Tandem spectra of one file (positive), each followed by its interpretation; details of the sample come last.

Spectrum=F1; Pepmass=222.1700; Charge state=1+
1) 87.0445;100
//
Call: Composition C10H24NO4+; not identified further. (p = 0.99). Elutes at 13.5 min. Collision energy 30.
Annotated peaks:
  m/z 87.0445 C4H7O2+

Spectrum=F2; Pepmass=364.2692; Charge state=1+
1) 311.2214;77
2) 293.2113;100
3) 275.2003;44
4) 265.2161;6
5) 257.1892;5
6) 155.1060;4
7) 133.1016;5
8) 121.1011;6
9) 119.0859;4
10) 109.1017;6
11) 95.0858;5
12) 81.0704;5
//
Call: C18H38NO6+; most likely C18H34O6 as [M+NH4]+. No structure assigned. (p = 0.96). Elutes at 13.4 min. Collision energy 30.
Annotated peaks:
  m/z 81.0704 C6H9+
  m/z 95.0858 C7H11+
  m/z 109.1017 C8H13+
  m/z 119.0859 C9H11+
  m/z 121.1011 C9H13+
  m/z 133.1016 C10H13+
  m/z 155.1060 C9H15O2+
  m/z 265.2161 C17H29O2+ (CH9NO4 lost)
  m/z 275.2003 C18H27O2+ (H11NO4 lost)
  m/z 293.2113 C18H29O3+ (H9NO3 lost)
  m/z 311.2214 C18H31O4+ (2 H2O + NH3 lost)
Candidates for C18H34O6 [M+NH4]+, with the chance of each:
  0.30 Phloionic acid, O=C(O)CCCCCCCC(O)C(O)CCCCCCCC(=O)O
  0.70 none of these

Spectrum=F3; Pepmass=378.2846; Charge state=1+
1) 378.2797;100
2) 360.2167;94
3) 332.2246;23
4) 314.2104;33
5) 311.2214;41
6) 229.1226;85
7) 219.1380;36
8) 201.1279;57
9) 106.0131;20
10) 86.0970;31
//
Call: No confident match or formula. Elutes at 13.4 min. Collision energy 30.

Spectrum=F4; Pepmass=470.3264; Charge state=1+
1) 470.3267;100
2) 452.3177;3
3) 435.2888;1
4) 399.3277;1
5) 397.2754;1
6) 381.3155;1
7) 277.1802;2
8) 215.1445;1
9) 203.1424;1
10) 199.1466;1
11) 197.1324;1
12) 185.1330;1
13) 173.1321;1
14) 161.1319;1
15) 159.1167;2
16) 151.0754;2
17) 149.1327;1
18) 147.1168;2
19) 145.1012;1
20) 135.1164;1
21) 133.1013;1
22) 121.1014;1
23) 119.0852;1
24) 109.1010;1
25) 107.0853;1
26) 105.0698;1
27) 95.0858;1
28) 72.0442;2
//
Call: Composition C29H44NO4+; not identified further. (p = 0.99). Elutes at 13.5 min. Collision energy 30.
Annotated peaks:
  m/z 72.0442 C3H6NO+
  m/z 95.0858 C7H11+
  m/z 105.0698 C8H9+
  m/z 107.0853 C8H11+
  m/z 109.1010 C8H13+
  m/z 119.0852 C9H11+
  m/z 121.1014 C9H13+
  m/z 133.1013 C10H13+
  m/z 135.1164 C10H15+
  m/z 145.1012 C11H13+
  m/z 147.1168 C11H15+
  m/z 149.1327 C11H17+
  m/z 151.0754 C9H11O2+
  m/z 159.1167 C12H15+
  m/z 161.1319 C12H17+
  m/z 173.1321 C13H17+
  m/z 185.1330 C14H17+
  m/z 197.1324 C15H17+
  m/z 203.1424 C14H19O+
  m/z 277.1802 C17H25O3+
  m/z 381.3155 C27H41O+ (C2H3NO3 lost)
  m/z 397.2754 C26H37O3+ (C3H7NO lost)
  m/z 435.2888 C29H39O3+ (H2O + NH3 lost)
  m/z 452.3177 C29H42NO3+ (H2O lost)
  m/z 470.3267 C29H44NO4+ (precursor)

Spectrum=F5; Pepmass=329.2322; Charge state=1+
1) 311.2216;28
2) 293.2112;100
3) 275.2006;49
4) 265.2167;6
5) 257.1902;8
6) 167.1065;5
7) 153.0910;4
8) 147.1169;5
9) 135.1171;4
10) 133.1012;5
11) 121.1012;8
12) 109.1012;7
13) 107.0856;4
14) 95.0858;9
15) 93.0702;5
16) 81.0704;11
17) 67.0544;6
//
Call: Composition C18H33O5+; not identified further. Likely class: Fatty Acyls. (p = 1.00). Elutes at 13.4 min. Collision energy 30.
Annotated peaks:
  m/z 67.0544 C5H7+
  m/z 81.0704 C6H9+
  m/z 93.0702 C7H9+
  m/z 95.0858 C7H11+
  m/z 107.0856 C8H11+
  m/z 109.1012 C8H13+
  m/z 121.1012 C9H13+
  m/z 133.1012 C10H13+
  m/z 135.1171 C10H15+
  m/z 147.1169 C11H15+
  m/z 153.0910 C9H13O2+
  m/z 167.1065 C10H15O2+
  m/z 257.1902 C18H25O+ (H8O4 lost)
  m/z 265.2167 C17H29O2+ (CH2O2 + H2O lost)
  m/z 275.2006 C18H27O2+ (3 H2O lost)
  m/z 293.2112 C18H29O3+ (2 H2O lost)
  m/z 311.2216 C18H31O4+ (H2O lost)

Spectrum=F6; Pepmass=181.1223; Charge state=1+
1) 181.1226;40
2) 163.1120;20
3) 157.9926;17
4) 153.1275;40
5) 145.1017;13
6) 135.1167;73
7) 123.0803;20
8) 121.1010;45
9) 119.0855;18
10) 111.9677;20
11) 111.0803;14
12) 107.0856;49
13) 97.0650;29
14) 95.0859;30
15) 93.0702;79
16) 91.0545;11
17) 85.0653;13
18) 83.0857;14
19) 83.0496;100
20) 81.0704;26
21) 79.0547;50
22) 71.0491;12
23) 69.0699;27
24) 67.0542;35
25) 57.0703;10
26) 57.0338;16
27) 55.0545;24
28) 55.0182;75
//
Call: Composition C11H17O2+; not identified further. (p = 1.00). Elutes at 13.3 min. Collision energy 30.
Annotated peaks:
  m/z 55.0182 C3H3O+
  m/z 55.0545 C4H7+
  m/z 57.0338 C3H5O+
  m/z 57.0703 C4H9+
  m/z 67.0542 C5H7+
  m/z 69.0699 C5H9+
  m/z 71.0491 C4H7O+
  m/z 79.0547 C6H7+
  m/z 81.0704 C6H9+
  m/z 83.0496 C5H7O+ (C6H10O lost)
  m/z 83.0857 C6H11+ (C5H6O2 lost)
  m/z 85.0653 C5H9O+ (C6H8O lost)
  m/z 91.0545 C7H7+ (C4H10O2 lost)
  m/z 93.0702 C7H9+ (C4H8O2 lost)
  m/z 95.0859 C7H11+ (C4H6O2 lost)
  m/z 97.0650 C6H9O+ (C5H8O lost)
  m/z 107.0856 C8H11+ (C3H6O2 lost)
  m/z 111.0803 C7H11O+ (C4H6O lost)
  m/z 119.0855 C9H11+ (C2H6O2 lost)
  m/z 121.1010 C9H13+ (C2H4O2 lost)
  m/z 123.0803 C8H11O+ (C3H6O lost)
  m/z 135.1167 C10H15+ (CH2O2 lost)
  m/z 145.1017 C11H13+ (2 H2O lost)
  m/z 153.1275 C10H17O+ (CO lost)
  m/z 163.1120 C11H15O+ (H2O lost)
  m/z 181.1226 C11H17O2+ (precursor)

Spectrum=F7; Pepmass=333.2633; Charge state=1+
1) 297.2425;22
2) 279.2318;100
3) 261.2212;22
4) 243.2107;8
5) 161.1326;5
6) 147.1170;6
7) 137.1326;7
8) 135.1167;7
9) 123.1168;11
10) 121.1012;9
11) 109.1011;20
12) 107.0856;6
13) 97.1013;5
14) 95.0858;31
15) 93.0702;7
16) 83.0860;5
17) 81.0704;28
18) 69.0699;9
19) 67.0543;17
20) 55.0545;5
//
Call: Level 3: related to the [M+H]+ ion of 13,14-dihydro Prostaglandin F1-alpha, CCCCCC(O)CCC1C(O)CC(O)C1CCCCCCC(=O)O, with -C2H2 (-26.0157 Da). That gives C18H36O5 ([M+H]+). Reads as C2H2 fewer. Treat the relationship as a lead only. Elutes at 13.6 min. Collision energy 30.
Annotated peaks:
  m/z 55.0545 C4H7+
  m/z 67.0543 C5H7+
  m/z 69.0699 C5H9+
  m/z 81.0704 C6H9+
  m/z 83.0860 C6H11+
  m/z 93.0702 C7H9+
  m/z 95.0858 C7H11+
  m/z 97.1013 C7H13+
  m/z 107.0856 C8H11+
  m/z 109.1011 C8H13+
  m/z 121.1012 C9H13+
  m/z 123.1168 C9H15+
  m/z 135.1167 C10H15+
  m/z 137.1326 C10H17+
  m/z 147.1170 C11H15+
  m/z 161.1326 C12H17+
  m/z 243.2107 C18H27+ (H10O5 lost)
  m/z 261.2212 C18H29O+ (H8O4 lost)
  m/z 279.2318 C18H31O2+ (3 H2O lost)
  m/z 297.2425 C18H33O3+ (2 H2O lost)

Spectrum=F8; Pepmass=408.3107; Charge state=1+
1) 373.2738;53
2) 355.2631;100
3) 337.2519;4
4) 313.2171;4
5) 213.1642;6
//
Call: Composition C24H42NO4+; not identified further. (p = 1.00). Elutes at 13.6 min. Collision energy 30.
Annotated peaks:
  m/z 213.1642 C16H21+
  m/z 313.2171 C21H29O2+ (C3H13NO2 lost)
  m/z 337.2519 C24H33O+ (H9NO3 lost)
  m/z 355.2631 C24H35O2+ (2 H2O + NH3 lost)
  m/z 373.2738 C24H37O3+ (H2O + NH3 lost)

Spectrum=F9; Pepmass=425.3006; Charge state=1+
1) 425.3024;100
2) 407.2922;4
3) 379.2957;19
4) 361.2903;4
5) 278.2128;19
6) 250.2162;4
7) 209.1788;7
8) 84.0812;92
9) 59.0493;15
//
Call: Composition C23H41N2O5+; not identified further. (p = 0.99). Elutes at 13.6 min. Collision energy 30.
Annotated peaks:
  m/z 59.0493 C3H7O+
  m/z 84.0812 C5H10N+
  m/z 250.2162 C16H28NO+
  m/z 379.2957 C22H39N2O3+ (CH2O2 lost)
  m/z 407.2922 C23H39N2O4+ (H2O lost)
  m/z 425.3024 C23H41N2O5+ (precursor)

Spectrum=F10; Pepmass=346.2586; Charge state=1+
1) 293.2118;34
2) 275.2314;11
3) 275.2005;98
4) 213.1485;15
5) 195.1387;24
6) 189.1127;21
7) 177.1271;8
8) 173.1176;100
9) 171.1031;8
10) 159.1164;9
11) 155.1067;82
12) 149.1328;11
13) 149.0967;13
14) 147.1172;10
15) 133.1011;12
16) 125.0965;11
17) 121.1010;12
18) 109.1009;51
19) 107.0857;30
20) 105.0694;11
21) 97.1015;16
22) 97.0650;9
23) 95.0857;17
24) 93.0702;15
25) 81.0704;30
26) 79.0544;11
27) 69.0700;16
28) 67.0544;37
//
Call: C18H36NO5+; most likely C18H32O5 as [M+NH4]+. No structure assigned. Likely class: Fatty Acyls. (p = 0.97). Elutes at 13.3 min. Collision energy 30.
Annotated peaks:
  m/z 67.0544 C5H7+
  m/z 69.0700 C5H9+
  m/z 79.0544 C6H7+
  m/z 81.0704 C6H9+
  m/z 93.0702 C7H9+
  m/z 95.0857 C7H11+
  m/z 97.0650 C6H9O+
  m/z 97.1015 C7H13+
  m/z 105.0694 C8H9+
  m/z 107.0857 C8H11+
  m/z 109.1009 C8H13+
  m/z 121.1010 C9H13+
  m/z 125.0965 C8H13O+
  m/z 133.1011 C10H13+
  m/z 147.1172 C11H15+
  m/z 149.0967 C10H13O+
  m/z 149.1328 C11H17+
  m/z 155.1067 C9H15O2+
  m/z 159.1164 C12H15+
  m/z 173.1176 C9H17O3+
  m/z 177.1271 C12H17O+
  m/z 189.1127 C9H17O4+
  m/z 213.1485 C12H21O3+
  m/z 275.2005 C18H27O2+ (H9NO3 lost)
  m/z 293.2118 C18H29O3+ (2 H2O + NH3 lost)

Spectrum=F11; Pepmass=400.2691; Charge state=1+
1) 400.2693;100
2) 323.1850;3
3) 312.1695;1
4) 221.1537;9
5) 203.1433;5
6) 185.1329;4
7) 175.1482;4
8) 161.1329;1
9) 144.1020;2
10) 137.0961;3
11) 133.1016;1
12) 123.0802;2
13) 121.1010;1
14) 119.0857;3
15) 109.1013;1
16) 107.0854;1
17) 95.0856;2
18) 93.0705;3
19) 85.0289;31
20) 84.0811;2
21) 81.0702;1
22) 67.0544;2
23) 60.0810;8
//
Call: [M+H]+ of CAR 14:2;O2, C21H37NO6 (rule-based lipid annotation). Elutes at 13.3 min. Collision energy 30.
Annotated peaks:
  m/z 60.0810 C3H10N+
  m/z 67.0544 C5H7+
  m/z 81.0702 C6H9+
  m/z 84.0811 C5H10N+
  m/z 85.0289 C4H5O2+
  m/z 93.0705 C7H9+
  m/z 95.0856 C7H11+
  m/z 107.0854 C8H11+
  m/z 109.1013 C8H13+
  m/z 119.0857 C9H11+
  m/z 121.1010 C9H13+
  m/z 123.0802 C8H11O+
  m/z 133.1016 C10H13+
  m/z 137.0961 C9H13O+
  m/z 144.1020 C7H14NO2+
  m/z 161.1329 C12H17+
  m/z 175.1482 C13H19+
  m/z 185.1329 C14H17+
  m/z 203.1433 C14H19O+
  m/z 221.1537 C14H21O2+
  m/z 323.1850 C18H27O5+ (C3H11NO lost)
  m/z 400.2693 C21H38NO6+ (precursor)

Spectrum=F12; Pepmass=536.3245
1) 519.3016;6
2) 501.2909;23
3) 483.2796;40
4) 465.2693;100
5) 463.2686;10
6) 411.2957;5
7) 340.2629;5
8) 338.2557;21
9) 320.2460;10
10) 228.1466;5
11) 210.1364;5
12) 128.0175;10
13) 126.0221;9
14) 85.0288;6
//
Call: Not annotated. Elutes at 13.3 min. Collision energy 30.

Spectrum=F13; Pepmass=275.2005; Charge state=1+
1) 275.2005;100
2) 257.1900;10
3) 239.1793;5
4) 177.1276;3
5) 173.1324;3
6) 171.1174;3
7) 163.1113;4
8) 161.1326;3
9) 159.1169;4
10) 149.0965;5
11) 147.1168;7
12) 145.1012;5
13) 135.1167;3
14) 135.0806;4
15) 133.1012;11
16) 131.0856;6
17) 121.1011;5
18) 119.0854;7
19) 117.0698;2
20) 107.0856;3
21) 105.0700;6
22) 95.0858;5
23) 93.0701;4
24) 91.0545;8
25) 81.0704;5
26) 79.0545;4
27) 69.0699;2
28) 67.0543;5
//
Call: Composition C18H27O2+; not identified further. Likely class: Fatty Acyls. Possibly formed in the source. (p = 1.00). Elutes at 13.4 min. Collision energy 30.
Annotated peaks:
  m/z 67.0543 C5H7+
  m/z 69.0699 C5H9+
  m/z 79.0545 C6H7+
  m/z 81.0704 C6H9+
  m/z 91.0545 C7H7+
  m/z 93.0701 C7H9+
  m/z 95.0858 C7H11+
  m/z 105.0700 C8H9+
  m/z 107.0856 C8H11+
  m/z 117.0698 C9H9+
  m/z 119.0854 C9H11+
  m/z 121.1011 C9H13+
  m/z 131.0856 C10H11+
  m/z 133.1012 C10H13+
  m/z 135.0806 C9H11O+
  m/z 135.1167 C10H15+
  m/z 145.1012 C11H13+
  m/z 147.1168 C11H15+
  m/z 149.0965 C10H13O+
  m/z 159.1169 C12H15+
  m/z 161.1326 C12H17+
  m/z 163.1113 C11H15O+
  m/z 171.1174 C13H15+
  m/z 173.1324 C13H17+
  m/z 177.1276 C12H17O+ (C6H10O lost)
  m/z 239.1793 C18H23+ (2 H2O lost)
  m/z 257.1900 C18H25O+ (H2O lost)
  m/z 275.2005 C18H27O2+ (precursor)

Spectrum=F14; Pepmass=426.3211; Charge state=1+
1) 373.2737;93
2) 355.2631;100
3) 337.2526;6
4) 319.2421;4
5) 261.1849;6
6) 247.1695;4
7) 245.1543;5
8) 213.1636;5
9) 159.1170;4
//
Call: Putatively cholic acid (C24H40O5, [M+NH4]+): C1CC2C3C(O)CC4CC(O)CCC4(C)C3CC(O)C2(C)C1C(C)CCC(=O)O Stereochemistry is not determined. Elutes at 13.6 min. Collision energy 30.
Annotated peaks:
  m/z 159.1170 C12H15+
  m/z 213.1636 C16H21+
  m/z 337.2526 C24H33O+ (H11NO4 lost)
  m/z 355.2631 C24H35O2+ (H9NO3 lost)
  m/z 373.2737 C24H37O3+ (2 H2O + NH3 lost)

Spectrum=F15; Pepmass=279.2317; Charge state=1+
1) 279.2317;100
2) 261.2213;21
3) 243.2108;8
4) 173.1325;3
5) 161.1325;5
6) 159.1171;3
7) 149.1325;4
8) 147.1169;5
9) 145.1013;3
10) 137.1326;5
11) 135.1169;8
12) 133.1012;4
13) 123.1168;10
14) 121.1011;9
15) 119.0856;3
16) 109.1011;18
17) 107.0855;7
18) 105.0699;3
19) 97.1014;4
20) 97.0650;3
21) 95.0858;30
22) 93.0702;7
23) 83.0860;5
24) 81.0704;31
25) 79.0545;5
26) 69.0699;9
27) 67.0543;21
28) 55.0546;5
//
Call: Composition C18H31O2+; not identified further. Likely class: Fatty Acyls. Possibly formed in the source. (p = 1.00). Elutes at 13.6 min. Collision energy 30.
Annotated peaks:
  m/z 55.0546 C4H7+
  m/z 67.0543 C5H7+
  m/z 69.0699 C5H9+
  m/z 79.0545 C6H7+
  m/z 81.0704 C6H9+
  m/z 83.0860 C6H11+
  m/z 93.0702 C7H9+
  m/z 95.0858 C7H11+
  m/z 97.0650 C6H9O+
  m/z 97.1014 C7H13+
  m/z 105.0699 C8H9+
  m/z 107.0855 C8H11+
  m/z 109.1011 C8H13+
  m/z 119.0856 C9H11+
  m/z 121.1011 C9H13+
  m/z 123.1168 C9H15+
  m/z 133.1012 C10H13+
  m/z 135.1169 C10H15+
  m/z 137.1326 C10H17+
  m/z 145.1013 C11H13+
  m/z 147.1169 C11H15+
  m/z 149.1325 C11H17+
  m/z 161.1325 C12H17+
  m/z 243.2108 C18H27+ (2 H2O lost)
  m/z 261.2213 C18H29O+ (H2O lost)
  m/z 279.2317 C18H31O2+ (precursor)

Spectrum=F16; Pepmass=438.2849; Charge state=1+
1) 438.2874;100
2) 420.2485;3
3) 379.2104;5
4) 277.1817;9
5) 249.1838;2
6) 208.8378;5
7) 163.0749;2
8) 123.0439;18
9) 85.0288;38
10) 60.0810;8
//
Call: [M+H]+ of CAR 17:4;O2, C24H39NO6 (rule-based lipid annotation). Elutes at 13.4 min. Collision energy 30.
Annotated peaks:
  m/z 60.0810 C3H10N+
  m/z 85.0288 C4H5O2+
  m/z 123.0439 C7H7O2+
  m/z 163.0749 C10H11O2+
  m/z 438.2874 C24H40NO6+ (precursor)

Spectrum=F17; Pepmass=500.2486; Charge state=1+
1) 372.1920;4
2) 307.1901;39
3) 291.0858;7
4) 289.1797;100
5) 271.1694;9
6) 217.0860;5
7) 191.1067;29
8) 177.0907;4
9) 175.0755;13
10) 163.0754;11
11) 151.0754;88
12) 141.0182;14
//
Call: C24H38NO10+; most likely C24H34O10 as [M+NH4]+. No structure assigned. (p = 0.98). Elutes at 13.5 min. Collision energy 30.
Annotated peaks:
  m/z 141.0182 C6H5O4+
  m/z 151.0754 C9H11O2+
  m/z 163.0754 C10H11O2+
  m/z 175.0755 C11H11O2+
  m/z 177.0907 C11H13O2+
  m/z 191.1067 C12H15O2+
  m/z 217.0860 C13H13O3+
  m/z 271.1694 C18H23O2+
  m/z 289.1797 C18H25O3+
  m/z 307.1901 C18H27O4+

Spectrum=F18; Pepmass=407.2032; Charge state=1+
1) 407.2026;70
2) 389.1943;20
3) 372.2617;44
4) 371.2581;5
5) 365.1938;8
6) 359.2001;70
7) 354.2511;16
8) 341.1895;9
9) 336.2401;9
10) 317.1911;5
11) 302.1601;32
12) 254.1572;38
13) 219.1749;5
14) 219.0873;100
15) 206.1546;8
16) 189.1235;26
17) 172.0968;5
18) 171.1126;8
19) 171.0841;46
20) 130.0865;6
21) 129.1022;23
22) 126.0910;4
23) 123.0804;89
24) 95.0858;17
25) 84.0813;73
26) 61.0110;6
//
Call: C18H35N2O4S2+; most likely C18H34N2O4S2 as [M+H]+. No structure assigned. Likely class: Carboxylic acids and derivatives. (p = 0.91). Elutes at 13.3 min. Collision energy 30.
Annotated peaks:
  m/z 61.0110 C2H5S+
  m/z 84.0813 C5H10N+
  m/z 95.0858 C7H11+
  m/z 123.0804 C8H11O+
  m/z 126.0910 C7H12NO+
  m/z 129.1022 C6H13N2O+
  m/z 130.0865 C6H12NO2+
  m/z 171.0841 C9H15OS+
  m/z 171.1126 C8H15N2O2+
  m/z 172.0968 C8H14NO3+
  m/z 189.1235 C8H17N2O3+
  m/z 206.1546 C13H20NO+
  m/z 219.0873 C10H19OS2+
  m/z 219.1749 C15H23O+
  m/z 254.1572 C14H24NOS+
  m/z 302.1601 C15H28NOS2+
  m/z 341.1895 C17H29N2O3S+ (CH6OS lost)
  m/z 359.2001 C17H31N2O4S+ (CH4S lost)
  m/z 365.1938 C16H33N2O3S2+ (C2H2O lost)
  m/z 389.1943 C18H33N2O3S2+ (H2O lost)
  m/z 407.2026 C18H35N2O4S2+ (precursor)
Candidates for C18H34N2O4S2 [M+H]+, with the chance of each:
  0.12 CSCCC(CCCCC(=O)NCCCCC(NC(C)=O)C(=O)O)SC (in silico)
  0.88 none of these

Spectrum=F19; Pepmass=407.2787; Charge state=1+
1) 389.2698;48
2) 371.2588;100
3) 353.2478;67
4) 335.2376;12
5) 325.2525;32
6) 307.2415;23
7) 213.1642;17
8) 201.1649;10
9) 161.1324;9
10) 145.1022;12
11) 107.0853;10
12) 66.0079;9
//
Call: Composition C24H39O5+; not identified further. Likely class: Steroids and steroid derivatives. (p = 1.00). Elutes at 13.5 min. Collision energy 30.
Annotated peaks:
  m/z 107.0853 C8H11+
  m/z 145.1022 C11H13+
  m/z 161.1324 C12H17+
  m/z 201.1649 C15H21+
  m/z 213.1642 C16H21+
  m/z 307.2415 C23H31+
  m/z 325.2525 C23H33O+ (CH6O4 lost)
  m/z 335.2376 C24H31O+ (H8O4 lost)
  m/z 353.2478 C24H33O2+ (3 H2O lost)
  m/z 371.2588 C24H35O3+ (2 H2O lost)
  m/z 389.2698 C24H37O4+ (H2O lost)

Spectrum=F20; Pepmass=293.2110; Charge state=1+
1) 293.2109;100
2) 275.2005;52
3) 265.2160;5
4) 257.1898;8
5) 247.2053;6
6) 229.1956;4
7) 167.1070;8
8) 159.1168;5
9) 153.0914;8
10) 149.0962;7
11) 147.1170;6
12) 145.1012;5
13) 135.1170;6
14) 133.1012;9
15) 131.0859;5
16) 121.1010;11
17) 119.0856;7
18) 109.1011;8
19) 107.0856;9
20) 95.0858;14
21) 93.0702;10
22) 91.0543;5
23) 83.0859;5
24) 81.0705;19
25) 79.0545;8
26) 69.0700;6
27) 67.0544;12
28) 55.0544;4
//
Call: Composition C18H29O3+; not identified further. Likely class: Fatty Acyls. (p = 1.00). Elutes at 13.4 min. Collision energy 30.
Annotated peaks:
  m/z 55.0544 C4H7+
  m/z 67.0544 C5H7+
  m/z 69.0700 C5H9+
  m/z 79.0545 C6H7+
  m/z 81.0705 C6H9+
  m/z 83.0859 C6H11+
  m/z 91.0543 C7H7+
  m/z 93.0702 C7H9+
  m/z 95.0858 C7H11+
  m/z 107.0856 C8H11+
  m/z 109.1011 C8H13+
  m/z 119.0856 C9H11+
  m/z 121.1010 C9H13+
  m/z 131.0859 C10H11+
  m/z 133.1012 C10H13+
  m/z 135.1170 C10H15+
  m/z 145.1012 C11H13+
  m/z 147.1170 C11H15+
  m/z 149.0962 C10H13O+
  m/z 153.0914 C9H13O2+
  m/z 159.1168 C12H15+
  m/z 167.1070 C10H15O2+
  m/z 229.1956 C17H25+ (CH2O2 + H2O lost)
  m/z 247.2053 C17H27O+ (CH2O2 lost)
  m/z 257.1898 C18H25O+ (2 H2O lost)
  m/z 265.2160 C17H29O2+ (CO lost)
  m/z 275.2005 C18H27O2+ (H2O lost)
  m/z 293.2109 C18H29O3+ (precursor)

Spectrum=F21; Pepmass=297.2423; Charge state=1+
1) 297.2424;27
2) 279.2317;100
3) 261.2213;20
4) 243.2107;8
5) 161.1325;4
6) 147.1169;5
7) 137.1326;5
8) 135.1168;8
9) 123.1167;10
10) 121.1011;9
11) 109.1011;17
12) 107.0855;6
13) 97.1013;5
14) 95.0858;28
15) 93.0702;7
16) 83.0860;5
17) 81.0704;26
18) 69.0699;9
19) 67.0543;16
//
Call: Composition C18H33O3+; not identified further. (p = 1.00). Elutes at 13.6 min. Collision energy 30.
Annotated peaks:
  m/z 67.0543 C5H7+
  m/z 69.0699 C5H9+
  m/z 81.0704 C6H9+
  m/z 83.0860 C6H11+
  m/z 93.0702 C7H9+
  m/z 95.0858 C7H11+
  m/z 97.1013 C7H13+
  m/z 107.0855 C8H11+
  m/z 109.1011 C8H13+
  m/z 121.1011 C9H13+
  m/z 123.1167 C9H15+
  m/z 135.1168 C10H15+
  m/z 137.1326 C10H17+
  m/z 147.1169 C11H15+
  m/z 161.1325 C12H17+
  m/z 243.2107 C18H27+ (3 H2O lost)
  m/z 261.2213 C18H29O+ (2 H2O lost)
  m/z 279.2317 C18H31O2+ (H2O lost)
  m/z 297.2424 C18H33O3+ (precursor)

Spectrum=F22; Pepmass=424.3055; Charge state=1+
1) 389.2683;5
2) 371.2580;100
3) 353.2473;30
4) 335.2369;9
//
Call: Composition C24H42NO5+; not identified further. (p = 1.00). Elutes at 13.4 min. Collision energy 30.
Annotated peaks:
  m/z 335.2369 C24H31O+ (H11NO4 lost)
  m/z 353.2473 C24H33O2+ (H9NO3 lost)
  m/z 371.2580 C24H35O3+ (2 H2O + NH3 lost)
  m/z 389.2683 C24H37O4+ (H2O + NH3 lost)

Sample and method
Instrument: Thermo Q Exactive Orbitrap
Preparation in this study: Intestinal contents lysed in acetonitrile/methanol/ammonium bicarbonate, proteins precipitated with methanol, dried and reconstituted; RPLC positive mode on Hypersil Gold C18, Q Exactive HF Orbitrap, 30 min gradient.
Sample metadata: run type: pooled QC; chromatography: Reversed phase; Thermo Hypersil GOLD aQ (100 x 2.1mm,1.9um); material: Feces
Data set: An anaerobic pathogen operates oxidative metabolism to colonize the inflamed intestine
